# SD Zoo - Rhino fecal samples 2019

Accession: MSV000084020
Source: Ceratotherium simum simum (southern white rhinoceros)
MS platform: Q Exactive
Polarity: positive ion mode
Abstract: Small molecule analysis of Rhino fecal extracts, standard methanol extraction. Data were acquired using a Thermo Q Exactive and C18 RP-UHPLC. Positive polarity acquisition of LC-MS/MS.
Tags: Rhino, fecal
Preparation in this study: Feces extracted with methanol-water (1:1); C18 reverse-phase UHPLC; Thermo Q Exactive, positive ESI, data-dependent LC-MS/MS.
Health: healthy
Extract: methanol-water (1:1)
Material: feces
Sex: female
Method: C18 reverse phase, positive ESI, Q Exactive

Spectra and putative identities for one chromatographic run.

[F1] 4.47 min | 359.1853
67.055   267 (C5H7+) | 81.070   999 (C6H9+) | 93.070   658 (C7H9+) | 95.085   322 (C7H11+) | 108.860   254 | 135.117   547 (C10H15+) | 149.133   380 (C11H17+) | 165.055   404 (C9H9O3+ (loss of C12H18O2)) | 177.128   410 (C12H17O+ (loss of C9H10O4)) | 315.320   327 | 332.915   282 | 341.173   341 | 359.184   649 (C21H27O5+ (precursor))
Which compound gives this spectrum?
The ion is C21H27O5+. Confidence 0.98.

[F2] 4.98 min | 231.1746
83.049   89 (C5H7O+ (loss of C11H16)) | 93.070   100 (C7H9+ (loss of C9H14O)) | 109.101   80 (C8H13+ (loss of C8H10O)) | 121.102   100 (C9H13+ (loss of C7H10O)) | 123.081   95 (C8H11O+ (loss of C8H12)) | 135.081   172 (C9H11O+ (loss of C7H12)) | 157.102   155 (C12H13+ (loss of C4H10O)) | 161.097   422 (C11H13O+ (loss of C5H10)) | 171.117   87 (C13H15+ (loss of C3H8O)) | 175.112   255 (C12H15O+ (loss of C4H8)) | 189.128   116 (C13H17O+ (loss of C3H6)) | 203.180   83 (C15H23+ (loss of CO)) | 213.164   230 (C16H21+ (loss of H2O)) | 231.175   999 (C16H23O+ (precursor))
Best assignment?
The ion is C16H23O+. Confidence 1.00.

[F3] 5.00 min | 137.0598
53.039   31 | 55.018   422 (C3H3O+ (loss of C5H6O)) | 55.935   112 | 67.055   52 (C5H7+ (loss of C3H2O2)) | 79.055   268 (C6H7+ (loss of C2H2O2)) | 81.070   999 (C6H9+ (loss of C2O2)) | 82.073   41 | 95.049   33 | 95.086   124 | 109.065   247 (C7H9O+ (loss of CO)) | 109.102   42 | 122.036   35 | 128.951   171 | 137.060   583 (C8H9O2+ (precursor))
Annotation?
The ion is C8H9O2+. Confidence 1.00.

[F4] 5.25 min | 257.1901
107.085   97 (C8H11+ (loss of C10H14O)) | 119.085   95 (C9H11+ (loss of C9H14O)) | 121.101   609 (C9H13+ (loss of C9H12O)) | 135.080   132 (C9H11O+ (loss of C9H14)) | 140.068   315 | 145.101   109 (C11H13+ (loss of C7H12O)) | 157.101   184 (C12H13+ (loss of C6H12O)) | 159.117   91 (C12H15+ (loss of C6H10O)) | 171.117   98 (C13H15+ (loss of C5H10O)) | 173.133   202 (C13H17+ (loss of C5H8O)) | 183.117   122 (C14H15+ (loss of C4H10O)) | 199.148   344 (C15H19+ (loss of C3H6O)) | 239.179   155 (C18H23+ (loss of H2O)) | 257.190   999 (C18H25O+ (precursor))
What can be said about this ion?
The ion is C18H25O+. Class: Prenol lipids. Confidence 1.00.

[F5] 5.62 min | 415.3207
69.070   188 (C5H9+) | 107.086   77 (C8H11+) | 109.101   73 (C8H13+) | 119.086   999 (C9H11+) | 121.101   116 (C9H13+) | 133.101   71 (C10H13+) | 147.117   90 (C11H15+) | 157.102   133 (C12H13+) | 159.117   81 (C12H15+) | 171.117   57 (C13H15+) | 253.195   458 (C19H25+ (loss of C8H18O3)) | 271.206   709 (C19H27O+ (loss of C8H16O2)) | 272.210   83 | 415.323   157 (C27H43O3+ (precursor))
Annotation?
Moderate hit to diosgenin, CC1CCC2(OC1)OC1CC3C4CC=C5CC(O)CCC5(C)C4CCC3(C)C1C2C; C27H42O3 as [M+H]+. The formula is firmer than the structure. Compound class: Prenol lipids.

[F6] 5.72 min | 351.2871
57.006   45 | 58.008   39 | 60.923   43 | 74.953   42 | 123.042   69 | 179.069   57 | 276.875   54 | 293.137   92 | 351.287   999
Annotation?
No annotation.

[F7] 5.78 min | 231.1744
83.049   73 (C5H7O+ (loss of C11H16)) | 121.101   144 (C9H13+ (loss of C7H10O)) | 123.081   80 (C8H11O+ (loss of C8H12)) | 135.081   110 (C9H11O+ (loss of C7H12)) | 147.117   116 (C11H15+ (loss of C5H8O)) | 157.101   112 (C12H13+ (loss of C4H10O)) | 161.096   433 (C11H13O+ (loss of C5H10)) | 163.112   78 (C11H15O+ (loss of C5H8)) | 171.117   83 (C13H15+ (loss of C3H8O)) | 175.112   324 (C12H15O+ (loss of C4H8)) | 189.127   117 (C13H17O+ (loss of C3H6)) | 203.180   125 (C15H23+ (loss of CO)) | 213.164   220 (C16H21+ (loss of H2O)) | 231.175   999 (C16H23O+ (precursor))
What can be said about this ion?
Level 3: related to the [M+H]+ ion of Nootkatone, C=C(C)C1CCC2=CC(=O)CC(C)C2(C)C1, with +C (+12.0000 Da). (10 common, 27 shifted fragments) Ion C16H23O+, neutral C16H22O. Treat the relationship as a lead only.

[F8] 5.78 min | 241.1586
73.987   61 | 83.049   73 (C5H7O+ (loss of C12H14)) | 87.956   60 | 129.116   77 | 131.086   148 (C10H11+ (loss of C7H10O)) | 151.039   74 | 195.118   87 (C15H15+ (loss of C2H6O)) | 197.133   197 (C15H17+ (loss of C2H4O)) | 199.111   85 (C14H15O+ (loss of C3H6)) | 207.974   84 | 213.128   82 (C15H17O+ (loss of C2H4)) | 213.164   132 (C16H21+ (loss of CO)) | 223.149   341 (C17H19+ (loss of H2O)) | 241.159   999 (C17H21O+ (precursor))
What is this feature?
The ion is C17H21O+. Confidence 0.96.
Candidates for C17H20O [M+H]+, with the chance of each: C=CCC1=CC=CC2OCC3C=CC=CC3C2C1: 6% | 3-benzylidene-1,4,4-trimethylbicyclo[3.2.0]heptan-2-one, CC1(C)C(=Cc2ccccc2)C(=O)C2(C)CCC12: 5% | not listed: 89%

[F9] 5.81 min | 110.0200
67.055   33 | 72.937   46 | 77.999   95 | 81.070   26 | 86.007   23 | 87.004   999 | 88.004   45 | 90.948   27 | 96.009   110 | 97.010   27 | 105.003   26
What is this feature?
Unassigned.

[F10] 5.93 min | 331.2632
81.070   98 (C6H9+) | 95.086   126 (C7H11+) | 107.085   128 (C8H11+) | 119.086   193 (C9H11+) | 121.101   81 (C9H13+) | 123.080   80 (C8H11O+) | 133.101   108 (C10H13+ (loss of C12H22O2)) | 135.080   87 (C9H11O+ (loss of C13H24O)) | 147.117   79 (C11H15+ (loss of C11H20O2)) | 161.132   99 (C12H17+ (loss of C10H18O2)) | 179.143   78 (C12H19O+ (loss of C10H16O)) | 191.143   98 (C13H19O+ (loss of C9H16O)) | 303.268   536 (C21H35O+ (loss of CO)) | 331.263   999 (C22H35O2+ (precursor))
Identity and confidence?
The ion is C22H35O2+. Confidence 1.00.

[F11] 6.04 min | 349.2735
69.070   70 (C5H9+) | 83.085   56 (C6H11+) | 93.070   83 (C7H9+) | 107.086   68 (C8H11+) | 133.101   75 (C10H13+) | 135.081   51 (C9H11O+) | 135.117   76 (C10H15+) | 149.095   50 (C10H13O+) | 175.148   76 (C13H19+ (loss of C9H18O3)) | 179.143   104 (C12H19O+ (loss of C10H18O2)) | 191.143   98 (C13H19O+ (loss of C9H18O2)) | 303.268   135 (C21H35O+ (loss of CH2O2)) | 331.263   999 (C22H35O2+ (loss of H2O)) | 332.267   160
Annotation?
The ion is C22H37O3+. Confidence 1.00.

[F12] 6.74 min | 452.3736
81.070   99 (C6H9+) | 95.086   76 (C7H11+) | 107.086   86 (C8H11+) | 121.101   106 (C9H13+) | 135.117   75 (C10H15+) | 149.133   81 (C11H17+) | 201.165   94 | 215.180   113 (C16H23+) | 229.195   136 (C17H25+) | 243.212   105 (C18H27+) | 257.228   103 | 381.312   81 | 399.326   999 (C27H43O2+ (loss of 2 H2O + NH3)) | 400.331   158
What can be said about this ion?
Ion C27H50NO4+, likely [M+NH4]+ of C27H46O4; structure open. Class: Steroids and steroid derivatives. Confidence 0.90.
Candidates for C27H46O4 [M+NH4]+, with the chance of each: 3beta,7beta-Dihydroxy-5beta-cholestan-26-oic acid, CC(CCCC(C)C1CCC2C3C(O)CC4CC(O)CCC4(C)C3CCC12C)C(=O)O: 29% | 3beta,12alpha-Dihydroxy-5beta-cholestan-26-oic acid, CC(CCCC(C)C1CCC2C3CCC4CC(O)CCC4(C)C3CC(O)C12C)C(=O)O: 10% | not listed: 61%

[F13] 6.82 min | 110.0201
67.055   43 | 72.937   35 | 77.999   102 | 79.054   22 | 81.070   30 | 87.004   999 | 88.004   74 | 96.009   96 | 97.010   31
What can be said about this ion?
No annotation.

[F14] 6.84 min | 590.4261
57.070   171 (C4H9+) | 71.086   351 (C5H11+) | 85.101   166 (C6H13+) | 87.044   109 (C4H7O2+) | 89.060   999 | 121.065   253 (C8H9O+) | 131.071   41 (C6H11O3+) | 133.086   516 | 147.081   88 (C10H11O+) | 165.092   115 (C10H13O2+) | 177.112   153 | 209.117   47 (C12H17O3+) | 247.206   176 (C17H27O+) | 291.232   205 (C19H31O2+)
Annotation?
Ion C31H60NO9+, likely [M+NH4]+ of C31H56O9; structure open. Class: Phenol ethers. Confidence 0.98.
Candidates for C31H56O9 [M+NH4]+, with the chance of each: CCCCCCCCCc1ccc(OCCOCCOCCOCCOCCOCCOCCOCCO)cc1: 42% | CCCCCCC(C)(C)c1ccc(OCCOCCOCCOCCOCCOCCOCCOCCO)cc1: 7% | CCC(C)CCC(CC)c1ccc(OCCOCCOCCOCCOCCOCCOCCOCCO)cc1: 3% | not listed: 48%

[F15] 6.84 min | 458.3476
57.070   246 (C4H9+) | 71.086   557 (C5H11+) | 85.101   320 (C6H13+) | 89.060   999 | 121.065   857 (C8H9O+) | 133.086   600 | 147.081   127 (C10H11O+) | 165.091   586 (C10H13O2+) | 209.117   210 (C12H17O3+) | 247.206   140 (C17H27O+) | 291.232   219 | 315.180   750 (C16H27O6+ (loss of C9H21N)) | 316.185   75 | 441.322   145 (C25H45O6+ (loss of NH3))
Identity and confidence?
The ion is C25H48NO6+. Class: Benzene and substituted derivatives. Confidence 1.00.

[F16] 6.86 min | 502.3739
57.070   180 (C4H9+) | 71.086   348 (C5H11+) | 85.101   222 (C6H13+) | 89.060   999 | 121.065   490 (C8H9O+) | 133.086   611 | 147.081   108 (C10H11O+) | 165.091   322 (C10H13O2+) | 177.112   151 | 209.118   93 (C12H17O3+) | 247.206   160 (C17H27O+) | 291.232   295 | 359.207   314 (C18H31O7+ (loss of C9H21N)) | 485.349   85 (C27H49O7+ (loss of NH3))
Annotation?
The ion is C27H52NO7+. Class: Benzene and substituted derivatives. Confidence 1.00.

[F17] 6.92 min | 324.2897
62.060   999 (C2H8NO+) | 67.055   55 (C5H7+) | 69.070   31 | 81.070   118 (C6H9+) | 95.085   110 (C7H11+) | 109.101   65 (C8H13+) | 121.101   59 (C9H13+) | 123.042   54 | 165.158   27 | 212.073   27 | 234.200   27 | 237.110   31 | 306.279   42 (C20H36NO+ (loss of H2O)) | 324.290   131 (C20H38NO2+ (precursor))
What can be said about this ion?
[M+H]+ of NAE 18:2, C20H37NO2. Confidence 0.96.

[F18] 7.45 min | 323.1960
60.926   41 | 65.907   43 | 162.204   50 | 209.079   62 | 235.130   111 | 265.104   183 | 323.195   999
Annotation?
Unknown.

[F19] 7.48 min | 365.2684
67.953   41 | 79.007   45 | 116.027   46 | 256.791   54 | 263.200   98 (C17H27O2+ (loss of C5H10O2)) | 347.257   262 (C22H35O3+ (loss of H2O)) | 365.269   999 (C22H37O4+ (precursor))
Best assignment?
The ion is C22H37O4+. Confidence 0.92.

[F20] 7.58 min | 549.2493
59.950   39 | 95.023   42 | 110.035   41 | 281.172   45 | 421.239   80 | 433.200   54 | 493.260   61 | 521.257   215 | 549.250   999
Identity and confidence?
Unknown.

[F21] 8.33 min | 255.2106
95.086   51 (C7H11+ (loss of C12H16)) | 121.101   63 (C9H13+ (loss of C10H14)) | 123.042   55 | 135.117   42 (C10H15+ (loss of C9H12)) | 140.115   32 | 145.102   83 (C11H13+ (loss of C8H14)) | 147.117   119 (C11H15+ (loss of C8H12)) | 159.117   151 (C12H15+ (loss of C7H12)) | 161.133   87 (C12H17+ (loss of C7H10)) | 173.132   89 (C13H17+ (loss of C6H10)) | 181.084   32 | 185.134   32 (C14H17+ (loss of C5H10)) | 187.150   34 | 255.211   999 (C19H27+ (precursor))
Best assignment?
The ion is C19H27+. Confidence 1.00.
Candidates for C19H30O2 [M+H-2H2O]+, with the chance of each: CC12CCC3C(CCC4CC(O)CCC43C)C1=CCC2O: 7% | CC12C=CCC1C1C(O)CC3CC(O)CCC3(C)C1CC2: 5% | not listed: 88%
